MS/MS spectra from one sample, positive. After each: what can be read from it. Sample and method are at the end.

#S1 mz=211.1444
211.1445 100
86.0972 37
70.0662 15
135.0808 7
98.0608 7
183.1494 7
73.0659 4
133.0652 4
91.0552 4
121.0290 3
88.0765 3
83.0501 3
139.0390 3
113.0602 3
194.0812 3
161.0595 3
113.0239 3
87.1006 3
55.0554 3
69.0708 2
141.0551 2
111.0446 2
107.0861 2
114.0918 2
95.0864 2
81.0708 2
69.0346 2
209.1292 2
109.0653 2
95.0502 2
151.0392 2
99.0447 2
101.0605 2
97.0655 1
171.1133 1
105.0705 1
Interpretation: Ion formula C11H19N2O2+; adduct and structure open. Likely class: Carboxylic acids and derivatives. Estimated probability 0.92. tR 322 s.
Annotated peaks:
55.0554 = C4H7+
69.0346 = C4H5O+
69.0708 = C5H9+
70.0662 = C4H8N+
73.0659 = C4H9O+
81.0708 = C6H9+
83.0501 = C5H7O+
86.0972 = C5H12N+
88.0765 = C4H10NO+
91.0552 = C7H7+
95.0502 = C6H7O+
95.0864 = C7H11+
97.0655 = C6H9O+
98.0608 = C5H8NO+
99.0447 = C5H7O2+
101.0605 = C5H9O2+
107.0861 = C8H11+
109.0653 = C7H9O+
111.0446 = C6H7O2+
113.0602 = C6H9O2+ (C5H10N2 lost)
114.0918 = C6H12NO+ (C5H7NO lost)
133.0652 = C9H9O+ (C2H10N2O lost)
135.0808 = C9H11O+ (C2H8N2O lost)
183.1494 = C10H19N2O+ (CO lost)
211.1445 = C11H19N2O2+ (precursor)

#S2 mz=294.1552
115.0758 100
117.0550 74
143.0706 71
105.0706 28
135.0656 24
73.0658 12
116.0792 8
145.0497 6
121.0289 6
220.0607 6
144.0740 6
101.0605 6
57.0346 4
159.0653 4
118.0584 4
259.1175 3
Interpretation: Ion C12H24NO7+, likely [M+NH4]+ of C12H20O7; structure open. Estimated probability 0.92. tR 325 s.
Annotated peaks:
57.0346 = C3H5O+
73.0658 = C4H9O+
101.0605 = C5H9O2+
105.0706 = C8H9+
115.0758 = C6H11O2+
117.0550 = C5H9O3+
121.0289 = C7H5O2+
135.0656 = C5H11O4+
145.0497 = C6H9O4+
159.0653 = C7H11O4+

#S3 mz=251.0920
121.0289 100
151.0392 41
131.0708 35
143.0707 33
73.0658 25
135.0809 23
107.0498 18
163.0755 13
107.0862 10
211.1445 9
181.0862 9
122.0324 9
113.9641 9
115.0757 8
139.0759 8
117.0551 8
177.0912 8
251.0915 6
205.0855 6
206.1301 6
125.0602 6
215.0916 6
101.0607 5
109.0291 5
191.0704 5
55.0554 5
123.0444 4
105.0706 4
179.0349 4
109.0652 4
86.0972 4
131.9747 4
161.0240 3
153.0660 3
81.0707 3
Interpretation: Ion formula probably C13H15O5+. Estimated probability 0.68. tR 327 s.
Annotated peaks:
55.0554 = C4H7+
73.0658 = C4H9O+
101.0607 = C5H9O2+
105.0706 = C8H9+
107.0498 = C7H7O+
107.0862 = C8H11+
109.0291 = C6H5O2+
109.0652 = C7H9O+
115.0757 = C6H11O2+
117.0551 = C5H9O3+
121.0289 = C7H5O2+
123.0444 = C7H7O2+
125.0602 = C7H9O2+
131.0708 = C6H11O3+
135.0809 = C9H11O+
139.0759 = C8H11O2+
151.0392 = C8H7O3+
163.0755 = C10H11O2+ (C3H4O3 lost)
177.0912 = C11H13O2+ (C2H2O3 lost)
179.0349 = C9H7O4+ (C4H8O lost)
181.0862 = C10H13O3+ (C3H2O2 lost)
191.0704 = C11H11O3+ (C2H4O2 lost)
205.0855 = C12H13O3+ (CH2O2 lost)
251.0915 = C13H15O5+ (precursor)

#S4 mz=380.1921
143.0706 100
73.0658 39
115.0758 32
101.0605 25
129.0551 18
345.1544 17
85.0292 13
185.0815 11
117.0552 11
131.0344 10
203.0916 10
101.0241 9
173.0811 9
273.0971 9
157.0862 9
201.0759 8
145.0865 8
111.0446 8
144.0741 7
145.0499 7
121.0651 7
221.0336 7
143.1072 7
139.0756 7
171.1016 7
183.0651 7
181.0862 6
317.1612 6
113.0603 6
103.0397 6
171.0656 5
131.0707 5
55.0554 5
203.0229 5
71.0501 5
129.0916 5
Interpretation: Ion C16H30NO9+, likely [M+NH4]+ of C16H26O9; structure open. Estimated probability 0.90. tR 323 s.
Annotated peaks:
55.0554 = C4H7+
71.0501 = C4H7O+
73.0658 = C4H9O+
85.0292 = C4H5O2+
101.0241 = C4H5O3+
101.0605 = C5H9O2+
103.0397 = C4H7O3+
111.0446 = C6H7O2+
113.0603 = C6H9O2+
115.0758 = C6H11O2+
117.0552 = C5H9O3+
121.0651 = C8H9O+
129.0551 = C6H9O3+
129.0916 = C7H13O2+
131.0344 = C5H7O4+
131.0707 = C6H11O3+
139.0756 = C8H11O2+
143.1072 = C8H15O2+
145.0499 = C6H9O4+
145.0865 = C7H13O3+
157.0862 = C8H13O3+
171.0656 = C8H11O4+
171.1016 = C9H15O3+
173.0811 = C8H13O4+
181.0862 = C10H13O3+
183.0651 = C9H11O4+
185.0815 = C9H13O4+
201.0759 = C9H13O5+
203.0916 = C9H15O5+
317.1612 = C15H25O7+ (CH5NO2 lost)
345.1544 = C16H25O8+ (H2O + NH3 lost)

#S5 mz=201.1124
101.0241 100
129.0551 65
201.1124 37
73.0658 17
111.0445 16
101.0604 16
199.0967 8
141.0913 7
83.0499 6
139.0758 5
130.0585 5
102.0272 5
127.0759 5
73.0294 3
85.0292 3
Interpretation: Ion formula C10H17O4+; adduct and structure open. Estimated probability 0.94. tR 317 s.
Annotated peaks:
73.0658 = C4H9O+
83.0499 = C5H7O+
101.0241 = C4H5O3+
101.0604 = C5H9O2+
111.0445 = C6H7O2+ (C4H10O2 lost)
127.0759 = C7H11O2+ (C3H6O2 lost)
129.0551 = C6H9O3+ (C4H8O lost)
139.0758 = C8H11O2+ (C2H6O2 lost)
141.0913 = C8H13O2+ (C2H4O2 lost)
201.1124 = C10H17O4+ (precursor)

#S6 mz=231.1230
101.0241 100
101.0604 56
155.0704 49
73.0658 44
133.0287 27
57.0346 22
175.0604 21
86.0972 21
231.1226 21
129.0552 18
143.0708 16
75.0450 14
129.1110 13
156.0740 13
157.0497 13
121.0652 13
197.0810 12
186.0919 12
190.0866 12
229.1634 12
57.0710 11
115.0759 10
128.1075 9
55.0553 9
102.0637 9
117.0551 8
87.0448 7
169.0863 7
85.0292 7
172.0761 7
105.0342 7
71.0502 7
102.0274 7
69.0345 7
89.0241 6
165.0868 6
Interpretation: Formula C11H18O5 ([M+H]+), rings plus double bonds: 3. No structure assigned. tR 320 s.
Annotated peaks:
55.0553 = C4H7+
57.0346 = C3H5O+
57.0710 = C4H9+
69.0345 = C4H5O+
71.0502 = C4H7O+
73.0658 = C4H9O+
75.0450 = C3H7O2+
85.0292 = C4H5O2+
87.0448 = C4H7O2+
89.0241 = C3H5O3+
101.0241 = C4H5O3+
101.0604 = C5H9O2+
105.0342 = C7H5O+
115.0759 = C6H11O2+
117.0551 = C5H9O3+
121.0652 = C8H9O+
129.0552 = C6H9O3+
133.0287 = C8H5O2+ (C3H14O3 lost)
155.0704 = C8H11O3+ (C3H8O2 lost)
157.0497 = C7H9O4+ (C4H10O lost)
169.0863 = C9H13O3+ (C2H6O2 lost)
175.0604 = C7H11O5+ (C4H8 lost)
197.0810 = C10H13O4+ (CH6O lost)
231.1226 = C11H19O5+ (precursor)

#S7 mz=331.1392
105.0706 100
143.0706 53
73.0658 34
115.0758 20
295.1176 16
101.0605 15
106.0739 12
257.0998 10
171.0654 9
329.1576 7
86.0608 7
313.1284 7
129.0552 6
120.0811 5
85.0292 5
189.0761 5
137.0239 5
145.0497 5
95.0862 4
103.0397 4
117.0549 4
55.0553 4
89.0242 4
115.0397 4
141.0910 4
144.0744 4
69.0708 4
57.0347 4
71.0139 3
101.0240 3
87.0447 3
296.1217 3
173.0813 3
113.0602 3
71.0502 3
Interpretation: Formula C15H22O8 ([M+H]+), rings plus double bonds: 5. No structure assigned. tR 320 s.
Annotated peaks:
73.0658 = C4H9O+
85.0292 = C4H5O2+
95.0862 = C7H11+
101.0605 = C5H9O2+
103.0397 = C4H7O3+
105.0706 = C8H9+
115.0758 = C6H11O2+
117.0549 = C5H9O3+
129.0552 = C6H9O3+
137.0239 = C7H5O3+
145.0497 = C6H9O4+
171.0654 = C8H11O4+
189.0761 = C8H13O5+
295.1176 = C15H19O6+ (2 H2O lost)
313.1284 = C15H21O7+ (H2O lost)

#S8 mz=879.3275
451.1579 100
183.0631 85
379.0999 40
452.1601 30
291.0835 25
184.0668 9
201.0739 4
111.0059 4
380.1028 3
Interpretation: Not annotated. tR 320 s.

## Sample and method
Organism or sample type: Fusarium fujikuroi
Mass spectrometer: Q Exactive
Study design: Fusarium fujikuroi was grown in high- or low-nitrogen ICI medium, with or without conditioned medium from Ralstonia solanacearum GMI1000 or its ralsolamycin-deficient ΔrmyA mutant. The study asks how the bacterial lipopeptide ralsolamycin changes fungal secondary metabolite production.
Medium: high-nitrogen ICI medium (60 mM NH4NO3)
Treatment: conditioned medium of R. solanacearum ΔrmyA mutant (no ralsolamycin)
Material: culture extract
Project: Fusarium
MassIVE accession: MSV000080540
